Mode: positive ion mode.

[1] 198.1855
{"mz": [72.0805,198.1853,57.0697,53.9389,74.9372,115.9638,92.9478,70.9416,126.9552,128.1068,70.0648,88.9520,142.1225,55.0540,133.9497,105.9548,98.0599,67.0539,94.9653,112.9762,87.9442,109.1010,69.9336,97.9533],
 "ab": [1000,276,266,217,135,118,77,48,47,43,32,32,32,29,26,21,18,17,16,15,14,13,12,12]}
Likely formula C12H23NO ([M+H]+, ion C12H24NO+). Likely class: Pyrrolidines. RT = 9.9 min.
Assigned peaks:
  57.0697: C4H9+
  72.0805: C4H10N+
  128.1068: C7H14NO+
  198.1853: C12H24NO+ precursor
Structure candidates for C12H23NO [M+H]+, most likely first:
  1-pyrrolidin-1-yloctan-1-one, CCCCCCCC(=O)N1CCCC1, p=45%
  none of these, p=55%

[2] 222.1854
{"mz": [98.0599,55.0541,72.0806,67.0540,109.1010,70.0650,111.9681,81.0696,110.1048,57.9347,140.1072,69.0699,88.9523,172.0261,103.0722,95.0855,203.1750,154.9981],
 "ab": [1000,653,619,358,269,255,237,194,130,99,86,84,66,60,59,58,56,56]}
Composition C14H24NO+; not identified further. Likely class: Pyrrolidines. RT = 10.1 min.
Assigned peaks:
  55.0541: C4H7+
  67.0540: C5H7+
  69.0699: C5H9+
  70.0650: C4H8N+
  72.0806: C4H10N+
  81.0696: C6H9+
  95.0855: C7H11+
  98.0599: C5H8NO+
  109.1010: C8H13+
  140.1072: C8H14NO+

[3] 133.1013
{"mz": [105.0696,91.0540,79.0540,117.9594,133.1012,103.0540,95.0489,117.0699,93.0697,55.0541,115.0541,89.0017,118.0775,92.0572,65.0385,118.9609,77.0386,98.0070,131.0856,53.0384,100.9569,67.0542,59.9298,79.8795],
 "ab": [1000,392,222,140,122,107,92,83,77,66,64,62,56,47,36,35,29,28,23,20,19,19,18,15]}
Composition C10H13+; not identified further. RT = 10.0 min.
Assigned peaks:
  55.0541: C4H7+
  79.0540: C6H7+
  91.0540: C7H7+
  93.0697: C7H9+
  103.0540: C8H7+
  105.0696: C8H9+
  117.0699: C9H9+
  133.1012: C10H13+ precursor

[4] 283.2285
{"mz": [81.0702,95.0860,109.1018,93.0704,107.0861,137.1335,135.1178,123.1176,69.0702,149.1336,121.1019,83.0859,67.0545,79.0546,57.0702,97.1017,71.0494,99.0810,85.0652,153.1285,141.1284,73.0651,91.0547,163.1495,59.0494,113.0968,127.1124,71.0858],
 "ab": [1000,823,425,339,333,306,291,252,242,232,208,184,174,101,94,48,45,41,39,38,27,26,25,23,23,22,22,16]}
Composition C17H31O3+; not identified further. RT = 9.8 min.
Assigned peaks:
  57.0702: C4H9+
  67.0545: C5H7+
  69.0702: C5H9+
  71.0494: C4H7O+
  79.0546: C6H7+
  81.0702: C6H9+
  83.0859: C6H11+
  93.0704: C7H9+
  95.0860: C7H11+
  97.1017: C7H13+
  99.0810: C6H11O+
  107.0861: C8H11+
  109.1018: C8H13+
  121.1019: C9H13+
  123.1176: C9H15+

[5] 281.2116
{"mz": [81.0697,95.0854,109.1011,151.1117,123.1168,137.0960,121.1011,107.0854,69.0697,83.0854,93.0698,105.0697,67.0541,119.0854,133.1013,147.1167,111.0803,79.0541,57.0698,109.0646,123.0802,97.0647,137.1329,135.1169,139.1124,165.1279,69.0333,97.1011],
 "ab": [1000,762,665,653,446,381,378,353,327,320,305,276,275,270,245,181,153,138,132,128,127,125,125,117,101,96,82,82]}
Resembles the [M+H-H2O]+ spectrum of FA 18:2;O (m/z 279.2319); the precursor differs by +O -CH2. That gives C17H29O3+. The scaffold is a hypothesis. RT = 10.0 min.
Assigned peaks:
  57.0698: C4H9+
  67.0541: C5H7+
  69.0333: C4H5O+
  69.0697: C5H9+
  79.0541: C6H7+
  81.0697: C6H9+
  83.0854: C6H11+
  93.0698: C7H9+
  95.0854: C7H11+
  97.0647: C6H9O+
  97.1011: C7H13+
  105.0697: C8H9+
  107.0854: C8H11+
  109.0646: C7H9O+
  109.1011: C8H13+
  111.0803: C7H11O+
  119.0854: C9H11+
  121.1011: C9H13+
  123.0802: C8H11O+
  123.1168: C9H15+
  133.1013: C10H13+
  135.1169: C10H15+
  137.0960: C9H13O+
  137.1329: C10H17+
  139.1124: C9H15O+
  147.1167: C11H15+
  151.1117: C10H15O+
  165.1279: C11H17O+

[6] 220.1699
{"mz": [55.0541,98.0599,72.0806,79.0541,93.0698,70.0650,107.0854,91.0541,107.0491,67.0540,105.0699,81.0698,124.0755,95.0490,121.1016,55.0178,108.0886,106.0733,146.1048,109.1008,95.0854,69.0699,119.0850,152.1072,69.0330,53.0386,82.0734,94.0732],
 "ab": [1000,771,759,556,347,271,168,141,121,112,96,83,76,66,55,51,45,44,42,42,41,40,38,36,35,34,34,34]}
Composition C14H22NO+; not identified further. Likely class: Pyrrolidines. RT = 9.8 min.
Assigned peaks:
  55.0178: C3H3O+
  55.0541: C4H7+
  67.0540: C5H7+
  69.0699: C5H9+
  70.0650: C4H8N+
  72.0806: C4H10N+
  79.0541: C6H7+
  81.0698: C6H9+
  91.0541: C7H7+
  93.0698: C7H9+
  95.0490: C6H7O+
  95.0854: C7H11+
  98.0599: C5H8NO+
  105.0699: C8H9+
  107.0491: C7H7O+
  107.0854: C8H11+
  109.1008: C8H13+
  121.1016: C9H13+
  124.0755: C7H10NO+

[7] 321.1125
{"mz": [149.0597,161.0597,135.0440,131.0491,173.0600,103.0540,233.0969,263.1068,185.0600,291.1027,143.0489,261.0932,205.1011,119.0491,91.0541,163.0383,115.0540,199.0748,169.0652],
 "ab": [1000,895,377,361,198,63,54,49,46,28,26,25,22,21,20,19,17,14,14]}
Composition C20H17O4+; not identified further. RT = 10.0 min.
Assigned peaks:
  103.0540: C8H7+
  131.0491: C9H7O+
  135.0440: C8H7O2+
  149.0597: C9H9O2+
  161.0597: C10H9O2+
  173.0600: C11H9O2+
  185.0600: C12H9O2+
  233.0969: C17H13O+
  263.1068: C18H15O2+

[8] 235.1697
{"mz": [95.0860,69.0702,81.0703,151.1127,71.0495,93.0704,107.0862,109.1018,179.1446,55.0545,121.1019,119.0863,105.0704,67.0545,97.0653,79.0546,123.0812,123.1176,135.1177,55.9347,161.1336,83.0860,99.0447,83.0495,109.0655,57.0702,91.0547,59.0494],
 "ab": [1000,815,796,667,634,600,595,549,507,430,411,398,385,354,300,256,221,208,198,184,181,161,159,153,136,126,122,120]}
Composition C15H23O2+; not identified further. RT = 9.9 min.
Assigned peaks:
  55.0545: C4H7+
  57.0702: C4H9+
  59.0494: C3H7O+
  67.0545: C5H7+
  69.0702: C5H9+
  71.0495: C4H7O+
  79.0546: C6H7+
  81.0703: C6H9+
  83.0495: C5H7O+
  83.0860: C6H11+
  91.0547: C7H7+
  93.0704: C7H9+
  95.0860: C7H11+
  97.0653: C6H9O+
  99.0447: C5H7O2+
  105.0704: C8H9+
  107.0862: C8H11+
  109.0655: C7H9O+
  109.1018: C8H13+
  119.0863: C9H11+
  121.1019: C9H13+
  123.0812: C8H11O+
  123.1176: C9H15+
  135.1177: C10H15+

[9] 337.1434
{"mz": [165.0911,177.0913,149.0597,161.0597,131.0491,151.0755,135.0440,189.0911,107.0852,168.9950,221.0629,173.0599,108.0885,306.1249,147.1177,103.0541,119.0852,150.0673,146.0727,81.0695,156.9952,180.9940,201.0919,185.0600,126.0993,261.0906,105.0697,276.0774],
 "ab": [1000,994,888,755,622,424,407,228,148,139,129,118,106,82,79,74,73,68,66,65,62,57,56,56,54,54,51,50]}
Composition C21H21O4+; not identified further. RT = 10.0 min.
Assigned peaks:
  81.0695: C6H9+
  103.0541: C8H7+
  105.0697: C8H9+
  107.0852: C8H11+
  119.0852: C9H11+
  131.0491: C9H7O+
  135.0440: C8H7O2+
  147.1177: C11H15+
  149.0597: C9H9O2+
  151.0755: C9H11O2+
  161.0597: C10H9O2+
  165.0911: C10H13O2+
  173.0599: C11H9O2+
  177.0913: C11H13O2+
  185.0600: C12H9O2+
  189.0911: C12H13O2+
  261.0906: C18H13O2+

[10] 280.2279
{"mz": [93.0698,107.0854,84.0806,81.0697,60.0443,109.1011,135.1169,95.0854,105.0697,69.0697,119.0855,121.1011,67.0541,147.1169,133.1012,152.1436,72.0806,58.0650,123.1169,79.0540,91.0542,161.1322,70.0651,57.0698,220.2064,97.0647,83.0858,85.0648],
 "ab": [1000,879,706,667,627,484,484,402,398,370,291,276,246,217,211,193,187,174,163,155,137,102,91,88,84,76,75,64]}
Composition C17H30NO2+; not identified further. RT = 9.7 min.
Assigned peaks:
  57.0698: C4H9+
  58.0650: C3H8N+
  60.0443: C2H6NO+
  67.0541: C5H7+
  69.0697: C5H9+
  70.0651: C4H8N+
  72.0806: C4H10N+
  79.0540: C6H7+
  81.0697: C6H9+
  83.0858: C6H11+
  84.0806: C5H10N+
  85.0648: C5H9O+
  91.0542: C7H7+
  93.0698: C7H9+
  95.0854: C7H11+
  97.0647: C6H9O+
  105.0697: C8H9+
  107.0854: C8H11+
  109.1011: C8H13+
  119.0855: C9H11+
  121.1011: C9H13+
  123.1169: C9H15+
  133.1012: C10H13+
  135.1169: C10H15+
  147.1169: C11H15+
  152.1436: C10H18N+
  161.1322: C12H17+
  220.2064: C15H26N+

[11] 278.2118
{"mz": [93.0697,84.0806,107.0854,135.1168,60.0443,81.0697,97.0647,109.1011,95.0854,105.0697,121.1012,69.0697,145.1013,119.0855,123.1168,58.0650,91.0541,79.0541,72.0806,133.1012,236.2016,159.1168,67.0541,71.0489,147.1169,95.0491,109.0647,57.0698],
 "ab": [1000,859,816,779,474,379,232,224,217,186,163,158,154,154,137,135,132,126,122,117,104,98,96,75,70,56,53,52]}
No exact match. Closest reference: FA 18:3;O ([M+H-H2O]+ 277.2162), shifted by +0.9952 (+N -CH). That gives C17H28NO2+. The link is tentative. RT = 10.1 min.
Assigned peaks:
  57.0698: C4H9+
  58.0650: C3H8N+
  67.0541: C5H7+
  69.0697: C5H9+
  71.0489: C4H7O+
  79.0541: C6H7+
  81.0697: C6H9+
  84.0806: C5H10N+
  91.0541: C7H7+
  93.0697: C7H9+
  95.0491: C6H7O+
  95.0854: C7H11+
  97.0647: C6H9O+
  105.0697: C8H9+
  107.0854: C8H11+
  109.0647: C7H9O+
  109.1011: C8H13+
  119.0855: C9H11+
  121.1012: C9H13+
  123.1168: C9H15+
  133.1012: C10H13+
  135.1168: C10H15+
  145.1013: C11H13+
  147.1169: C11H15+
  159.1168: C12H15+

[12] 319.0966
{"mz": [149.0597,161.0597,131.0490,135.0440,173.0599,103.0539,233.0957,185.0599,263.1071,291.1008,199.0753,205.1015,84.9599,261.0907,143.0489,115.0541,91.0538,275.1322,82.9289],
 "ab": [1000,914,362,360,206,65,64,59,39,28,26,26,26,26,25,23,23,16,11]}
Composition C20H15O4+; not identified further. RT = 10.1 min.
Assigned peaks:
  103.0539: C8H7+
  131.0490: C9H7O+
  135.0440: C8H7O2+
  149.0597: C9H9O2+
  161.0597: C10H9O2+
  173.0599: C11H9O2+
  185.0599: C12H9O2+
  233.0957: C17H13O+

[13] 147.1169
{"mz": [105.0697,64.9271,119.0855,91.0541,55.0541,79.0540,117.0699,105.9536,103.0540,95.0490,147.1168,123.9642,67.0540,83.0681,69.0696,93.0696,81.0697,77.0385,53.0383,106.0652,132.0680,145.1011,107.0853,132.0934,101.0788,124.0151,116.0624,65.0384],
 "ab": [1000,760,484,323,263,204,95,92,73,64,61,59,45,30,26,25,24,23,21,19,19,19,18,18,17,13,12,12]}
Composition C11H15+; not identified further. RT = 10.1 min.
Assigned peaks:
  55.0541: C4H7+
  67.0540: C5H7+
  79.0540: C6H7+
  91.0541: C7H7+
  103.0540: C8H7+
  105.0697: C8H9+
  117.0699: C9H9+
  119.0855: C9H11+
  147.1168: C11H15+ precursor

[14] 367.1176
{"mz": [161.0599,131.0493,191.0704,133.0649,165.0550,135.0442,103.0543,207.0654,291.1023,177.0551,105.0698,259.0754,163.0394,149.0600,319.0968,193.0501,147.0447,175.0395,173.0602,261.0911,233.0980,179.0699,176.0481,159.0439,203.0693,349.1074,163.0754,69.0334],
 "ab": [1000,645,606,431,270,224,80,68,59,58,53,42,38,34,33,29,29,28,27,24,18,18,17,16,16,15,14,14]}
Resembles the [M+H-H2O]+ spectrum of 4-(1,3-benzodioxol-5-ylmethyl)-3-[(3,4-dimethoxyphenyl)methyl]oxolan-2-one (COc1ccc(CC2C(=O)OCC2Cc2ccc3c(c2)OCO3)cc1OC, m/z 353.1384); the precursor differs by +O -H2. Ion formula C21H19O6+. The scaffold is a hypothesis. RT = 10.0 min.
Assigned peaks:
  103.0543: C8H7+
  131.0493: C9H7O+
  133.0649: C9H9O+
  135.0442: C8H7O2+
  147.0447: C9H7O2+
  149.0600: C9H9O2+
  159.0439: C10H7O2+
  161.0599: C10H9O2+
  163.0394: C9H7O3+
  165.0550: C9H9O3+
  173.0602: C11H9O2+
  175.0395: C10H7O3+
  177.0551: C10H9O3+
  179.0699: C10H11O3+
  191.0704: C11H11O3+
  193.0501: C10H9O4+
  203.0693: C12H11O3+
  207.0654: C11H11O4+
  259.0754: C18H11O2+
  291.1023: C19H15O3+
  319.0968: C20H15O4+
  349.1074: C21H17O5+

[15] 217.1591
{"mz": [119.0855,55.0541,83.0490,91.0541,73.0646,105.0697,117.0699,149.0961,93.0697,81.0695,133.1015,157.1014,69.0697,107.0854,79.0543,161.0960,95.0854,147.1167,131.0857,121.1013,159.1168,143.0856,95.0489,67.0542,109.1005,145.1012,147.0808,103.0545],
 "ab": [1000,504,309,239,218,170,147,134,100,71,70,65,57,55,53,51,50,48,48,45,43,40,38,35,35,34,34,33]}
Composition C15H21O+; not identified further. RT = 9.9 min.
Assigned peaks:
  55.0541: C4H7+
  69.0697: C5H9+
  73.0646: C4H9O+
  79.0543: C6H7+
  81.0695: C6H9+
  83.0490: C5H7O+
  91.0541: C7H7+
  93.0697: C7H9+
  95.0854: C7H11+
  105.0697: C8H9+
  107.0854: C8H11+
  117.0699: C9H9+
  119.0855: C9H11+
  121.1013: C9H13+
  131.0857: C10H11+
  133.1015: C10H13+
  147.1167: C11H15+
  149.0961: C10H13O+
  157.1014: C12H13+
  159.1168: C12H15+
  161.0960: C11H13O+

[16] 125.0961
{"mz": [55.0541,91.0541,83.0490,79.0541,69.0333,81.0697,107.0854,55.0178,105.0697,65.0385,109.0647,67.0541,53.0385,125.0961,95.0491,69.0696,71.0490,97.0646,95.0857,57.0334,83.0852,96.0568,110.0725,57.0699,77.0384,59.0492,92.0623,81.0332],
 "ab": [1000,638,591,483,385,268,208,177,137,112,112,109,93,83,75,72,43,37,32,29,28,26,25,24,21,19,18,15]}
Composition C8H13O+; not identified further. RT = 10.1 min.
Assigned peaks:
  53.0385: C4H5+
  55.0178: C3H3O+
  55.0541: C4H7+
  65.0385: C5H5+
  67.0541: C5H7+
  69.0333: C4H5O+
  69.0696: C5H9+
  71.0490: C4H7O+
  79.0541: C6H7+
  81.0697: C6H9+
  83.0490: C5H7O+
  91.0541: C7H7+
  95.0491: C6H7O+
  107.0854: C8H11+
  109.0647: C7H9O+
  125.0961: C8H13O+ precursor

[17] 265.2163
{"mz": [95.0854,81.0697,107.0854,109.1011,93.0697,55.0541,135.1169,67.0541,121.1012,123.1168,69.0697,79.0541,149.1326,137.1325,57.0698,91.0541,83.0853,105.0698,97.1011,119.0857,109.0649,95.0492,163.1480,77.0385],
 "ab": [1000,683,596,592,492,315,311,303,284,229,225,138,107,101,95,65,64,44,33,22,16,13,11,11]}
Composition C17H29O2+; not identified further. RT = 9.8 min.
Assigned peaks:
  55.0541: C4H7+
  57.0698: C4H9+
  67.0541: C5H7+
  69.0697: C5H9+
  79.0541: C6H7+
  81.0697: C6H9+
  83.0853: C6H11+
  91.0541: C7H7+
  93.0697: C7H9+
  95.0854: C7H11+
  105.0698: C8H9+
  107.0854: C8H11+
  109.1011: C8H13+
  121.1012: C9H13+
  123.1168: C9H15+
  135.1169: C10H15+
  137.1325: C10H17+
  149.1326: C11H17+

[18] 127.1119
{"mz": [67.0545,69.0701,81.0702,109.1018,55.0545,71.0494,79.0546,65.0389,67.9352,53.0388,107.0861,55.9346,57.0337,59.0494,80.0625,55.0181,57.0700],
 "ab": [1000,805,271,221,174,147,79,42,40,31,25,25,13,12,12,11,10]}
Likely formula C8H14O ([M+H]+, ion C8H15O+). RT = 10.0 min.
Assigned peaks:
  55.0545: C4H7+
  65.0389: C5H5+
  67.0545: C5H7+
  69.0701: C5H9+
  71.0494: C4H7O+
  79.0546: C6H7+
  81.0702: C6H9+
  109.1018: C8H13+

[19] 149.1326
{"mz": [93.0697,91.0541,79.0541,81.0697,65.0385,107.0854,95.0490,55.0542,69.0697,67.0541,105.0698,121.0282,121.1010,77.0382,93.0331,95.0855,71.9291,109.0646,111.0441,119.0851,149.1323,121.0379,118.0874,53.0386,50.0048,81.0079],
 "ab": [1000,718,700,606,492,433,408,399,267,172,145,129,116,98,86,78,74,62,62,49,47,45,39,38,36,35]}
Composition C11H17+; not identified further. RT = 9.8 min.
Assigned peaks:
  55.0542: C4H7+
  65.0385: C5H5+
  67.0541: C5H7+
  69.0697: C5H9+
  77.0382: C6H5+
  79.0541: C6H7+
  81.0697: C6H9+
  91.0541: C7H7+
  93.0697: C7H9+
  95.0855: C7H11+
  105.0698: C8H9+
  107.0854: C8H11+
  119.0851: C9H11+
  121.1010: C9H13+
  149.1323: C11H17+ precursor

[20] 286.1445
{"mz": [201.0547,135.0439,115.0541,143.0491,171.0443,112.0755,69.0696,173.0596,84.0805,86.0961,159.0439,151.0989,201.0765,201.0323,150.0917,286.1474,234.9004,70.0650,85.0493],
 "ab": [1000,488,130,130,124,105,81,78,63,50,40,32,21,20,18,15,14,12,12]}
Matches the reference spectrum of Piperine. Formula C17H19NO3, ion [M+H]+, structure O=C(C=CC=Cc1ccc2c(c1)OCO2)N1CCCCC1. Class: Alkaloids and derivatives. RT = 9.7 min.
Assigned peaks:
  69.0696: C5H9+
  84.0805: C5H10N+ tetrahydropyridinium (piperidine type)
  86.0961: C5H12N+ (piece *N1CCCCC1)
  112.0755: C6H10NO+ (piece *C(=O)N1CCCCC1)
  115.0541: C9H7+
  135.0439: C8H7O2+
  143.0491: C10H7O+
  150.0917: C9H12NO+
  159.0439: C10H7O2+
  171.0443: C11H7O2+
  173.0596: C11H9O2+ (piece *C=CC=Cc1ccc2c(c1)OCO2)
  201.0547: C12H9O3+ (piece *C(=O)C=CC=Cc1ccc2c(c1)OCO2)

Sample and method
Organism: Piper
MS platform: Orbitrap ID-X
Preparation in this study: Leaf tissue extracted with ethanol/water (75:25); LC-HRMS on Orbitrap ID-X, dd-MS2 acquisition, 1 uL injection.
Sample metadata: material: leaf; extract: ethanol/water 75:25; method: LC-HRMS Orbitrap ID-X, dd-MS2, 1 uL injection
Dataset: Piper Plants LC-HRMS Screening
